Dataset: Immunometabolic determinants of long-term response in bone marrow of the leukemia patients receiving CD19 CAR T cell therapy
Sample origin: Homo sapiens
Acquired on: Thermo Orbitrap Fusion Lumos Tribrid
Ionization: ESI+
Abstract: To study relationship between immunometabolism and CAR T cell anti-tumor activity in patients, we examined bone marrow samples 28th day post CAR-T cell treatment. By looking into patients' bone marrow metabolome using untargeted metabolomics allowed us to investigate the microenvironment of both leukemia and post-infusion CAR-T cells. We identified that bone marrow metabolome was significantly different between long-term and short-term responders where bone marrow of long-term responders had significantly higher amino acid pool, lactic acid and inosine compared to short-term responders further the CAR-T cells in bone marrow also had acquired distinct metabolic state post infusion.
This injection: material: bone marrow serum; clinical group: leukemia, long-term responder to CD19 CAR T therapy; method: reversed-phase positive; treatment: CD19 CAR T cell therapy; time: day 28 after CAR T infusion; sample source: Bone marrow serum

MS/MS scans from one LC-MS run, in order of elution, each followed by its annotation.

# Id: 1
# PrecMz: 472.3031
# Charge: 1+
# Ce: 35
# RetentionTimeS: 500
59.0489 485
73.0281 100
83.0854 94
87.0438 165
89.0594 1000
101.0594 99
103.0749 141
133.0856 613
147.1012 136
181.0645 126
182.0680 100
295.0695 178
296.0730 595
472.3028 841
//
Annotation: Glycoursodeoxycholic acid, CC(CCC(=O)NCC(=O)O)C1CCC2C3C(O)CC4CC(O)CCC4(C)C3CCC12C or a close isomer (C26H43NO5, [M+Na]+). Likely class: Steroids and steroid derivatives. Another ion of the same compound would help confirm this. Confidence 0.92.
Peak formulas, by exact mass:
  m/z 472.3028 C26H43NNaO5+ precursor
  m/z 181.0645 C13H9O+
  m/z 147.1012 C7H15O3+
  m/z 103.0749 C5H11O2+
  m/z 101.0594 C5H9O2+
  m/z 87.0438 C4H7O2+
  m/z 83.0854 C6H11+
  m/z 73.0281 C3H5O2+
  m/z 59.0489 C3H7O+

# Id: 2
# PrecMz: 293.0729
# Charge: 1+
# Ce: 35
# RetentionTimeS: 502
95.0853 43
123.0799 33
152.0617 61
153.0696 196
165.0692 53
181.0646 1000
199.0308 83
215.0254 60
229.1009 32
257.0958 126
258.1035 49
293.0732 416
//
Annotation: The ion is C19H14ClO+. Confidence 0.96.
Peak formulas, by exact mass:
  m/z 293.0732 C19H14ClO+ precursor
  m/z 257.0958 C19H13O+ (loss of HCl)
  m/z 215.0254 C13H8ClO+ (loss of C6H6)
  m/z 199.0308 C13H8Cl+ (loss of C6H6O)
  m/z 181.0646 C13H9O+
  m/z 165.0692 C13H9+
  m/z 153.0696 C12H9+

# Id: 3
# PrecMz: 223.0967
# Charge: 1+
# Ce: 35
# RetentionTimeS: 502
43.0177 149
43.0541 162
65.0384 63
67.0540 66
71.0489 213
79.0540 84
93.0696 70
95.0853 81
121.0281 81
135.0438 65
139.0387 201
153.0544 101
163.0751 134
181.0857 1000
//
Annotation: The ion is C12H15O4+. Likely class: Fatty Acyls. Confidence 1.00.
Peak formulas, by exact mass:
  m/z 181.0857 C10H13O3+ (loss of C2H2O)
  m/z 163.0751 C10H11O2+ (loss of C2H4O2)
  m/z 153.0544 C8H9O3+ (loss of C4H6O)
  m/z 139.0387 C7H7O3+ (loss of C5H8O)
  m/z 135.0438 C8H7O2+ (loss of C4H8O2)
  m/z 121.0281 C7H5O2+
  m/z 95.0853 C7H11+
  m/z 93.0696 C7H9+
  m/z 79.0540 C6H7+
  m/z 71.0489 C4H7O+
  m/z 67.0540 C5H7+
  m/z 65.0384 C5H5+
  m/z 43.0541 C3H7+
  m/z 43.0177 C2H3O+

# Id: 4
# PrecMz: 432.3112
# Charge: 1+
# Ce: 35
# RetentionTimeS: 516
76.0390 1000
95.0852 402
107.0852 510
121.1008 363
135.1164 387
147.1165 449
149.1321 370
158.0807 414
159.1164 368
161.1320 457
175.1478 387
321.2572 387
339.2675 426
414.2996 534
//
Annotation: The ion is C26H42NO4+. Likely class: Steroids and steroid derivatives. Confidence 1.00.
Peak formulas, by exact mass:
  m/z 414.2996 C26H40NO3+ (loss of H2O)
  m/z 339.2675 C24H35O+ (loss of C2H7NO3)
  m/z 321.2572 C24H33+
  m/z 175.1478 C13H19+
  m/z 161.1320 C12H17+
  m/z 159.1164 C12H15+
  m/z 158.0807 C7H12NO3+
  m/z 149.1321 C11H17+
  m/z 147.1165 C11H15+
  m/z 135.1164 C10H15+
  m/z 121.1008 C9H13+
  m/z 107.0852 C8H11+
  m/z 95.0852 C7H11+
  m/z 76.0390 C2H6NO2+

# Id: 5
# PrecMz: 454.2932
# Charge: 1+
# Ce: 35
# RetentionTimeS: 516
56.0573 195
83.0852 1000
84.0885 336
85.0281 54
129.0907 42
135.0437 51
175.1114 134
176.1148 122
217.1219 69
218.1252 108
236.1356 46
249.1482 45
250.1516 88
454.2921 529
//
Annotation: The ion is C26H41NNaO4+. Another ion of the same compound would help confirm this. Confidence 0.98.
Peak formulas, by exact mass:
  m/z 454.2921 C26H41NNaO4+ precursor
  m/z 249.1482 C15H21O3+
  m/z 217.1219 C14H17O2+
  m/z 175.1114 C12H15O+
  m/z 135.0437 C8H7O2+
  m/z 129.0907 C7H13O2+
  m/z 85.0281 C4H5O2+
  m/z 83.0852 C6H11+
